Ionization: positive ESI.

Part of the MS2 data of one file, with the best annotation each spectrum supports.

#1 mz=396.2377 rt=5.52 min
69.9314 16
79.0543 27 C6H7+
81.0697 26 C6H9+
91.0541 60 C7H7+
97.0283 16 C5H5O2+
105.0697 73 C8H9+
107.0853 100 C8H11+
119.0854 20 C9H11+
123.0444 23 C7H7O2+
128.9008 18
131.0854 26 C10H11+
135.0802 36 C9H11O+
143.0855 33 C11H11+
154.0780 21 C12H10+•
169.1011 20 C13H13+
169.9627 23
197.0956 65 C14H13O+
210.2696 17
225.0902 67
236.9123 17
Interpretation: C21H34NO6+; most likely C21H30O6 as [M+NH4]+. No structure assigned.

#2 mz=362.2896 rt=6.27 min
55.0181 4
55.0545 31 C4H7+
57.0337 7 C3H5O+
57.0699 8 C4H9+
67.0541 13 C5H7+
69.0333 3
69.0700 95 C5H9+
71.0490 8 C4H7O+
79.0541 12 C6H7+
81.0699 22 C6H9+
83.0489 7 C5H7O+
83.0855 44 C6H11+
87.0440 15 C4H7O2+
93.0699 26 C7H9+
95.0856 24 C7H11+
97.0648 32 C6H9O+
97.1012 60 C7H13+
105.0697 2
107.0855 37 C8H11+
109.1012 13 C8H13+
111.0802 11 C7H11O+
111.1167 17 C8H15+
125.0960 54 C8H13O+
135.1167 100 C10H15+
143.1063 3
153.1273 69 C10H17O+
185.1535 23 C11H21O2+
Interpretation: C19H40NO5+; most likely C19H36O5 as [M+NH4]+. No structure assigned.

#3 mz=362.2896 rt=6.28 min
55.0545 4
57.0336 3
57.0702 2
67.0544 2
69.0700 22 C5H9+
81.0696 7 C6H9+
83.0856 14 C6H11+
87.0440 2
93.0697 4 C7H9+
95.0854 8 C7H11+
97.0646 13 C6H9O+
97.1012 23 C7H13+
107.0852 12 C8H11+
109.1010 3
111.0803 2
111.1166 8 C8H15+
125.0961 49 C8H13O+
135.1167 65 C10H15+
143.1069 14 C8H15O2+
153.1273 100 C10H17O+
185.1538 39 C11H21O2+
Interpretation: C19H40NO5+; most likely C19H36O5 as [M+NH4]+. No structure assigned. Class: Fatty Acyls.

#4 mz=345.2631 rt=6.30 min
55.0181 15 C3H3O+
55.0545 69 C4H7+
57.0338 3
57.0700 3
67.0542 16 C5H7+
69.0699 100 C5H9+
79.0544 20 C6H7+
81.0697 16 C6H9+
83.0487 3
83.0855 26 C6H11+
87.0441 12 C4H7O2+
91.0541 4 C7H7+
91.0600 3
93.0701 26 C7H9+
94.0752 3
95.0853 7 C7H11+
97.0648 16 C6H9O+
97.1008 6 C7H13+
107.0856 23 C8H11+
109.1007 4 C8H13+
111.0799 5 C7H11O+
135.1166 6 C10H15+
221.0706 3
Interpretation: Composition C19H37O5+; not identified further.

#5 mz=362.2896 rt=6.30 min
55.0544 19 C4H7+
69.0699 78 C5H9+
81.0701 9 C6H9+
83.0856 21 C6H11+
87.0442 14 C4H7O2+
92.9517 7
93.0701 13 C7H9+
95.0851 14 C7H11+
97.0649 15 C6H9O+
97.1010 38 C7H13+
107.0854 42 C8H11+
111.1165 11 C8H15+
125.0957 35 C8H13O+
135.1169 100 C10H15+
153.1273 63 C10H17O+
174.9798 9
185.1532 15 C11H21O2+
198.2177 9
229.1113 9
Interpretation: C19H40NO5+; most likely C19H36O5 as [M+NH4]+. No structure assigned. Class: Fatty Acyls.

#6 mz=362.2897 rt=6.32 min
69.0699 25 C5H9+
80.0145 10
84.0300 10
97.0649 13 C6H9O+
97.1012 18 C7H13+
125.0958 87 C8H13O+
135.1175 80 C10H15+
143.1064 13 C8H15O2+
153.1275 100 C10H17O+
185.1534 46 C11H21O2+
232.1505 11
Interpretation: C19H40NO5+; most likely C19H36O5 as [M+NH4]+. No structure assigned.

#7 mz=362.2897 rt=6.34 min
97.1006 23 C7H13+
125.0960 25 C8H13O+
135.1177 33 C10H15+
153.1275 100 C10H17O+
164.1721 17
165.2114 16
185.1538 35 C11H21O2+
360.3123 17
Interpretation: C19H40NO5+; most likely C19H36O5 as [M+NH4]+. No structure assigned. Class: Fatty Acyls.

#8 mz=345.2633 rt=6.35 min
55.0181 20 C3H3O+
55.0545 73 C4H7+
67.0542 20 C5H7+
69.0698 100 C5H9+
79.0542 16 C6H7+
83.0855 21 C6H11+
221.0736 14
221.0959 16
Interpretation: Composition C19H37O5+; not identified further.
